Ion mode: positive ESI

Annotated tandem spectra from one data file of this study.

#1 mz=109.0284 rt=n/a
[109.0283, 62] "C6H5O2+ (precursor)"
[83.0602, 4]
[81.0335, 100] "C5H5O+ loss of CO"
[67.0544, 4]
[55.0180, 14] "C3H3O+ loss of C3H2O"
[53.0389, 15] "C4H5+ loss of C2O2"
Interpretation: Ion formula C6H5O2+; adduct and structure open.
Ranked candidates: 1,4-benzoquinone, O=C1C=CC(=O)C=C1 as [M+H]+ 27%; 5-Hydroxymethyl-2-furancarboxaldehyde, O=Cc1ccc(CO)o1 as [M+H-H2O]+ 10%; 1,2-Benzoquinone, O=C1C=CC=CC1=O as [M+H]+ 6%; none of these 57%

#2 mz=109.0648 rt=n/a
[109.0647, 100] "C7H9O+ (precursor)"
[107.0484, 9]
[105.0033, 13]
[100.0241, 5]
[94.0413, 22] "C6H6O+•"
[92.0493, 52]
[91.0543, 22] "C7H7+ loss of H2O"
[82.0135, 4]
[81.0698, 80] "C6H9+ loss of CO"
[79.0541, 25] "C6H7+ loss of CH2O"
[70.0180, 15]
[68.9822, 7]
[67.9349, 14]
[67.0544, 54] "C5H7+ loss of C2H2O"
[65.0386, 19] "C5H5+ loss of C2H4O"
[58.9603, 3]
Interpretation: Ion C7H9O+, likely [M+H]+ of C7H8O; structure open.

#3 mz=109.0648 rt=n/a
[109.0647, 100] "C7H9O+ (precursor)"
[107.0490, 5]
[100.0240, 1]
[94.0411, 18] "C6H6O+•"
[91.0542, 15] "C7H7+ loss of H2O"
[86.0619, 2]
[85.0068, 2]
[81.0700, 88] "C6H9+ loss of CO"
[79.0543, 38] "C6H7+ loss of CH2O"
[67.9348, 4]
[67.0544, 40] "C5H7+ loss of C2H2O"
[65.0387, 4] "C5H5+ loss of C2H4O"
[56.9406, 1]
[53.9898, 1]
Interpretation: Ion C7H9O+, likely [M+H]+ of C7H8O; structure open.

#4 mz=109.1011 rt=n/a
[109.1013, 56] "C8H13+ (precursor)"
[107.0853, 2]
[83.0493, 4]
[81.0701, 29] "C6H9+ loss of C2H4"
[79.0542, 4] "C6H7+ loss of C2H6"
[70.0153, 2]
[69.9537, 2]
[69.0698, 3]
[68.0576, 2]
[67.9352, 2]
[67.0544, 100] "C5H7+ loss of C3H6"
[65.0385, 1]
[55.0545, 10] "C4H7+ loss of C4H6"
Interpretation: Ion formula C8H13+; adduct and structure open.

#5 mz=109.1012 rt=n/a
[109.1011, 58] "C8H13+ (precursor)"
[105.0028, 2]
[100.0243, 2]
[86.9922, 2]
[81.0697, 29] "C6H9+ loss of C2H4"
[79.0539, 4]
[69.0699, 1]
[67.9348, 8]
[67.0543, 100] "C5H7+ loss of C3H6"
[55.0546, 4]
Interpretation: Ion formula C8H13+; adduct and structure open.

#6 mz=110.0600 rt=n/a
[110.0602, 100] "C6H8NO+ (precursor)"
[105.0035, 4]
[100.0243, 2]
[86.9928, 4]
[83.0492, 17] "C5H7O+ loss of HCN"
[82.0653, 1]
[82.0141, 1]
[68.9825, 2]
[55.0546, 13] "C4H7+ loss of C2HNO"
Interpretation: Ion formula C6H8NO+; adduct and structure open.

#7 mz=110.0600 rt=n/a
[110.0599, 100] "C6H8NO+ (precursor)"
[108.0370, 1]
[105.0032, 5]
[100.0241, 2]
[92.0492, 6] "C6H6N+ loss of H2O"
[86.9927, 4]
[83.0490, 72] "C5H7O+ loss of HCN"
[82.0138, 2]
[69.9836, 10]
[68.9821, 1]
[67.0543, 3] "C5H7+ loss of HNCO"
[65.0385, 5] "C5H5+ loss of CH3NO"
[55.0545, 67] "C4H7+ loss of C2HNO"
[55.0180, 4] "C3H3O+ loss of C3H5N"
[53.9298, 1]
Interpretation: Ion formula C6H8NO+; adduct and structure open.

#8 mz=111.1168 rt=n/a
[88.0044, 23]
[83.0492, 52]
[73.0089, 7]
[71.8802, 3]
[71.0607, 6]
[70.9420, 3]
[69.0700, 100] "C5H9+ loss of C3H6"
[55.0546, 65] "C4H7+ loss of C4H8"
Interpretation: Ion formula C8H15+; adduct and structure open.

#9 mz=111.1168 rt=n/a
[83.0490, 94]
[81.9940, 3]
[69.0698, 70] "C5H9+ loss of C3H6"
[69.0335, 4]
[67.0544, 4] "C5H7+ loss of C3H8"
[55.0545, 100] "C4H7+ loss of C4H8"
[55.0181, 16]
Interpretation: Ion formula C8H15+; adduct and structure open.

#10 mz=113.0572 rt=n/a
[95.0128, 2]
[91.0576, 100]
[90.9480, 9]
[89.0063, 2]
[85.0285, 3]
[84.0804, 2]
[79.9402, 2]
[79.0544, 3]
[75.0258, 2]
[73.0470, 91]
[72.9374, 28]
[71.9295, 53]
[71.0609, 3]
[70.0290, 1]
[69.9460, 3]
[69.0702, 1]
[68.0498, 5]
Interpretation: Unknown.

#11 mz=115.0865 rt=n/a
[115.0864, 12] "C5H11N2O+ (precursor)"
[98.0601, 9] "C5H8NO+ loss of NH3"
[95.1299, 5]
[92.0559, 6]
[87.0549, 28] "C3H7N2O+ loss of C2H4"
[75.0438, 11]
[75.0258, 8]
[74.0599, 100] "C3H8NO+ loss of C2H3N"
[73.0465, 9]
[69.9337, 34]
[69.0698, 14]
[59.0605, 30] "C2H7N2+ loss of C3H4O"
[59.0492, 61] "C3H7O+ loss of C2H4N2"
[58.0527, 6]
[55.0545, 82] "C4H7+ loss of CH4N2O"
[53.0385, 5] "C4H5+ loss of CH6N2O"
[52.9573, 5]
Interpretation: Ion formula C5H11N2O+; adduct and structure open.

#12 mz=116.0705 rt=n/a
[116.0702, 16] "C5H10NO2+ (precursor)"
[70.0651, 100] "C4H8N+ loss of CH2O2"
[70.0060, 4]
Interpretation: Ion C5H10NO2+, likely [M+H]+ of C5H9NO2; structure open. Likely class: Carboxylic acids and derivatives.
Ranked candidates for C5H9NO2 [M+H]+: Proline, O=C(O)C1CCCN1 38%; Allylglycine, C=CCC(N)C(=O)O 5%; none of these 57%

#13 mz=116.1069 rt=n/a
[116.1070, 100] "C6H14NO+ (precursor)"
[104.0854, 1]
[99.0807, 2] "C6H11O+ loss of NH3"
[92.9482, 1]
[89.0000, 1]
[88.0755, 23] "C4H10NO+ loss of C2H4"
[74.9376, 14]
[74.0600, 25] "C3H8NO+ loss of C3H6"
[71.0855, 16] "C5H11+ loss of CH3NO"
[70.9799, 1]
[70.0648, 1] "C4H8N+ loss of C2H6O"
[57.0701, 2] "C4H9+ loss of C2H5NO"
Interpretation: Ion formula C6H14NO+; adduct and structure open. Likely class: Fatty Acyls.

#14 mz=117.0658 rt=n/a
[117.0657, 34] "C4H9N2O2+ (precursor)"
[76.0392, 35] "C2H6NO2+ loss of C2H3N"
[72.0443, 8] "C3H6NO+ loss of CH3NO"
[71.0603, 28] "C3H7N2+ loss of CH2O2"
[59.0606, 100] "C2H7N2+ loss of C2H2O2"
Interpretation: Ion formula C4H9N2O2+; adduct and structure open.

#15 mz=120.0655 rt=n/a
[103.0542, 1]
[102.8815, 5]
[102.0914, 9]
[102.0549, 13] "C4H8NO2+ loss of H2O"
[95.0491, 1]
[93.0699, 1]
[84.0685, 6]
[74.0601, 100] "C3H8NO+ loss of CH2O2"
[67.9540, 6]
[59.0733, 10]
[58.0655, 10] "C3H8N+ loss of CH2O3"
[56.0498, 41] "C3H6N+ loss of CH2O2 + H2O"
Interpretation: Ion C4H10NO3+, likely [M+H]+ of C4H9NO3; structure open. Likely class: Carboxylic acids and derivatives.
Ranked candidates for C4H9NO3 [M+H]+: threonine, CC(O)C(N)C(=O)O 16%; none of these 84%

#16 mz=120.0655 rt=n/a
[120.0654, 55] "C4H10NO3+ (precursor)"
[105.0446, 1]
[103.0626, 12]
[102.0547, 8] "C4H8NO2+ loss of H2O"
[95.0487, 1]
[93.0697, 4]
[91.0540, 1]
[79.9484, 1]
[74.0599, 1]
[72.0808, 5]
[58.0653, 100] "C3H8N+ loss of CH2O3"
Interpretation: Ion formula C4H10NO3+; adduct and structure open. Likely class: Carboxylic acids and derivatives.
Ranked candidates for C4H9NO3 [M+H]+: 2-hydroxy-N,N-dimethyl-2-oxoethanamine oxide, C[N+](C)([O-])CC(=O)O (in silico) 7%; 2-[hydroxy(methyl)amino]propanoic acid, CC(C(=O)O)N(C)O (in silico) 4%; none of these 89%

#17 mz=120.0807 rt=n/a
[120.0806, 100] "C8H10N+ (precursor)"
[118.0649, 1]
[103.0541, 44] "C8H7+ loss of NH3"
[95.0492, 1]
[93.0697, 11] "C7H9+ loss of HCN"
[91.0541, 4] "C7H7+ loss of CH3N"
[77.0385, 1]
Interpretation: Ion formula C8H10N+; adduct and structure open.

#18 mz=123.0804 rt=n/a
[123.0803, 100] "C8H11O+ (precursor)"
[121.0192, 1]
[118.9627, 4]
[117.9659, 6]
[116.9660, 3]
[113.9635, 1]
[105.0334, 1]
[95.0855, 8] "C7H11+ loss of CO"
[95.0491, 6] "C6H7O+ loss of C2H4"
[90.9478, 2]
[82.9420, 3]
[81.9448, 1]
[81.0699, 18] "C6H9+ loss of C2H2O"
[79.0542, 20] "C6H7+ loss of C2H4O"
[72.9370, 4]
[67.0542, 10] "C5H7+ loss of C3H4O"
[59.0468, 1]
[57.0701, 1] "C4H9+ loss of C4H2O"
Interpretation: Ion C8H11O+, likely [M+H]+ of C8H10O; structure open.
Ranked candidates for C8H10O [M+H]+: 4-Ethylphenol, CCc1ccc(O)cc1 13%; 1-Phenylethanol, CC(O)c1ccccc1 7%; 2-Ethylphenol, CCc1ccccc1O 4%; 2-Methylbenzyl alcohol, Cc1ccccc1CO 3%; none of these 73%

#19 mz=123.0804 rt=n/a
[123.0802, 100] "C8H11O+ (precursor)"
[118.9629, 4]
[117.9657, 13]
[116.9657, 2]
[105.0440, 1]
[105.0337, 3]
[95.0854, 4] "C7H11+ loss of CO"
[95.0490, 8] "C6H7O+ loss of C2H4"
[82.9417, 2]
[81.9448, 6]
[81.0697, 22] "C6H9+ loss of C2H2O"
[80.9449, 1]
[79.9867, 1]
[79.0541, 28] "C6H7+ loss of C2H4O"
[72.9369, 1]
[69.9389, 1]
[67.0541, 7] "C5H7+ loss of C3H4O"
[55.0542, 1]
Interpretation: Ion C8H11O+, likely [M+H]+ of C8H10O; structure open.
Ranked candidates for C8H10O [M+H]+: 4-Ethylphenol, CCc1ccc(O)cc1 13%; 1-Phenylethanol, CC(O)c1ccccc1 7%; 2-Ethylphenol, CCc1ccccc1O 4%; 2-Methylbenzyl alcohol, Cc1ccccc1CO 3%; none of these 73%

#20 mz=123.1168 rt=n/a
[123.1170, 24] "C9H15+ (precursor)"
[117.9664, 7]
[116.9664, 2]
[113.9639, 1]
[108.0565, 1]
[105.0339, 1]
[95.0858, 14] "C7H11+ loss of C2H4"
[95.0493, 7]
[93.0701, 1]
[81.9449, 3]
[81.0701, 100] "C6H9+ loss of C3H6"
[79.0545, 21] "C6H7+ loss of C3H8"
[72.9372, 2]
[70.9100, 1]
[67.0545, 12] "C5H7+ loss of C4H8"
[57.0703, 2]
Interpretation: Ion formula C9H15+; adduct and structure open.

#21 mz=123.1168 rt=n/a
[123.1166, 21] "C9H15+ (precursor)"
[117.9658, 2]
[105.0334, 4]
[95.0855, 9] "C7H11+ loss of C2H4"
[95.0489, 7]
[81.9451, 3]
[81.0698, 100] "C6H9+ loss of C3H6"
[79.0541, 41] "C6H7+ loss of C3H8"
[69.8946, 2]
[67.9829, 2]
[67.0544, 10] "C5H7+ loss of C4H8"
[60.0747, 2]
Interpretation: Ion formula C9H15+; adduct and structure open.

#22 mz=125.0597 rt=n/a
[125.0598, 81] "C7H9O2+ (precursor)"
[116.9723, 9]
[116.9218, 7]
[114.9711, 9]
[107.1052, 6]
[102.9702, 11]
[102.9485, 8]
[97.0649, 100] "C6H9O+ loss of CO"
[84.9597, 96]
[83.8821, 7]
[83.0490, 10] "C5H7O+ loss of C2H2O"
[81.0698, 12] "C6H9+ loss of CO2"
[79.0543, 71] "C6H7+ loss of CH2O2"
[77.9884, 6]
[69.0337, 41] "C4H5O+ loss of C3H4O"
[55.0182, 81] "C3H3O+ loss of C4H6O"
Interpretation: Ion formula C7H9O2+; adduct and structure open.
Ranked candidates for C7H10O3 [M+H-H2O]+: 5-oxohept-6-enoic acid, C=CC(=O)CCCC(=O)O 7%; 4-oxohept-6-enoic acid, C=CCC(=O)CCC(=O)O 3%; none of these 90%

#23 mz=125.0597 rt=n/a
[125.0595, 100] "C7H9O2+ (precursor)"
[116.9714, 8]
[114.9708, 4]
[107.0489, 8] "C7H7O+ loss of H2O"
[102.9477, 3]
[98.0967, 13]
[98.0599, 3]
[97.0645, 21] "C6H9O+ loss of CO"
[84.9594, 58]
[83.0489, 11] "C5H7O+ loss of C2H2O"
[81.0696, 12] "C6H9+ loss of CO2"
[79.0542, 31] "C6H7+ loss of CH2O2"
[69.9419, 8]
[69.0696, 8] "C5H9+ loss of C2O2"
[69.0332, 61] "C4H5O+ loss of C3H4O"
[58.0655, 10]
[56.9651, 5]
[55.0543, 9] "C4H7+ loss of C3H2O2"
Interpretation: Ion formula C7H9O2+; adduct and structure open. Likely class: Phenols.
Ranked candidates for C7H8O2 [M+H]+: Guaiacol, COc1ccccc1O 32%; 4-Methylcatechol, Cc1ccc(O)c(O)c1 5%; Methylhydroquinone, Cc1cc(O)ccc1O 4%; 4-Methoxyphenol, COc1ccc(O)cc1 4%; 3-methylcatechol, Cc1cccc(O)c1O 3%; none of these 52%

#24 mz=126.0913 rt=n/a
[126.0916, 100] "C7H12NO+ (precursor)"
[116.9660, 2]
[98.0966, 18] "C6H12N+ loss of CO"
[98.0603, 9] "C5H8NO+ loss of C2H4"
[84.9601, 2]
[80.9451, 2]
[70.0653, 2]
[69.8780, 2]
[69.0337, 90] "C4H5O+ loss of C3H7N"
[58.0655, 10] "C3H8N+ loss of C4H4O"
Interpretation: Ion formula C7H12NO+; adduct and structure open.

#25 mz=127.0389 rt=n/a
[127.0391, 46] "C6H7O3+ (precursor)"
[116.9661, 5]
[114.9715, 1]
[110.0075, 2]
[109.0286, 53] "C6H5O2+ loss of H2O"
[99.0442, 11] "C5H7O2+ loss of CO"
[97.0285, 5] "C5H5O2+ loss of CH2O"
[85.0509, 11]
[85.0285, 4] "C4H5O2+ loss of C2H2O"
[83.0858, 2]
[83.0128, 5] "C4H3O2+ loss of C2H4O"
[81.0334, 100] "C5H5O+ loss of CH2O2"
[71.0492, 10] "C4H7O+ loss of C2O2"
[69.0336, 58] "C4H5O+ loss of C2H2O2"
[63.0621, 4]
[55.0182, 10] "C3H3O+ loss of C3H4O2"
[53.0387, 8] "C4H5+ loss of C2H2O3"
Interpretation: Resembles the [M+H-H2O]+ spectrum of Monomethyl glutaric acid (COC(=O)CCCC(=O)O, m/z 129.0546); the precursor differs by -H2. Ion formula C6H7O3+. The formula is firmer than the structure.

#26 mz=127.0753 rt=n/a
[127.0743, 7] "C7H11O2+ (precursor)"
[116.9655, 10]
[109.0643, 30] "C7H9O+ loss of H2O"
[85.0647, 34] "C5H9O+ loss of C2H2O"
[85.0284, 6] "C4H5O2+ loss of C3H6"
[83.0491, 3]
[81.0698, 100] "C6H9+ loss of CH2O2"
[81.0334, 3]
[80.9448, 3]
[79.0541, 30] "C6H7+ loss of CH4O2"
[71.0491, 3]
[69.9362, 14]
[69.9184, 10]
[67.9297, 2]
[67.0543, 6] "C5H7+ loss of C2H4O2"
[55.0543, 2]
[55.0180, 2]
Interpretation: Ion formula C7H11O2+; adduct and structure open.

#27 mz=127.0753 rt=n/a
[127.0747, 23] "C7H11O2+ (precursor)"
[116.9662, 38]
[113.9632, 8]
[111.0268, 4]
[109.0648, 16] "C7H9O+ loss of H2O"
[98.9553, 2]
[85.0646, 14] "C5H9O+ loss of C2H2O"
[85.0282, 100] "C4H5O2+ loss of C3H6"
[83.0851, 4]
[83.0489, 6] "C5H7O+ loss of C2H4O"
[81.0698, 78] "C6H9+ loss of CH2O2"
[81.0332, 12] "C5H5O+ loss of C2H6O"
[80.9450, 18]
[79.0540, 17] "C6H7+ loss of CH4O2"
[71.0489, 7] "C4H7O+ loss of C3H4O"
[67.0540, 2]
[57.0336, 16] "C3H5O+ loss of C4H6O"
[55.0544, 3]
Interpretation: Ion formula C7H11O2+; adduct and structure open.

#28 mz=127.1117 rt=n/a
[127.1124, 47] "C8H15O+ (precursor)"
[116.9663, 20]
[113.9644, 3]
[111.0262, 1]
[98.9557, 2]
[85.0650, 58] "C5H9O+ loss of C3H6"
[81.0701, 2]
[80.9452, 10]
[72.9371, 3]
[71.9293, 6]
[71.0493, 32] "C4H7O+ loss of C4H8"
[69.8992, 10]
[69.0513, 9]
[67.0544, 6] "C5H7+ loss of C3H8O"
[57.0702, 100] "C4H9+ loss of C4H6O"
[55.9346, 4]
[55.0546, 2]
[53.9395, 1]
Interpretation: Ion formula C8H15O+; adduct and structure open.
Ranked candidates for C8H14O [M+H]+: 6-Methyl-2-hepten-4-one, CC=CC(=O)CC(C)C 9%; 2-Octen-4-one, CC=CC(=O)CCCC 8%; none of these 83%

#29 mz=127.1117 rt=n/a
[127.1118, 58] "C8H15O+ (precursor)"
[116.9664, 23]
[113.9642, 6]
[85.0650, 59] "C5H9O+ loss of C3H6"
[83.0857, 3]
[81.0699, 9] "C6H9+ loss of C2H6O"
[80.9451, 9]
[76.0856, 1]
[72.9375, 5]
[71.0494, 31] "C4H7O+ loss of C4H8"
[70.0871, 2]
[67.0548, 5] "C5H7+ loss of C3H8O"
[57.0703, 100] "C4H9+ loss of C4H6O"
[55.9349, 2]
[55.0545, 2]
Interpretation: Ion formula C8H15O+; adduct and structure open.
Ranked candidates for C8H14O [M+H]+: 6-Methyl-2-hepten-4-one, CC=CC(=O)CC(C)C 9%; 2-Octen-4-one, CC=CC(=O)CCCC 8%; none of these 83%
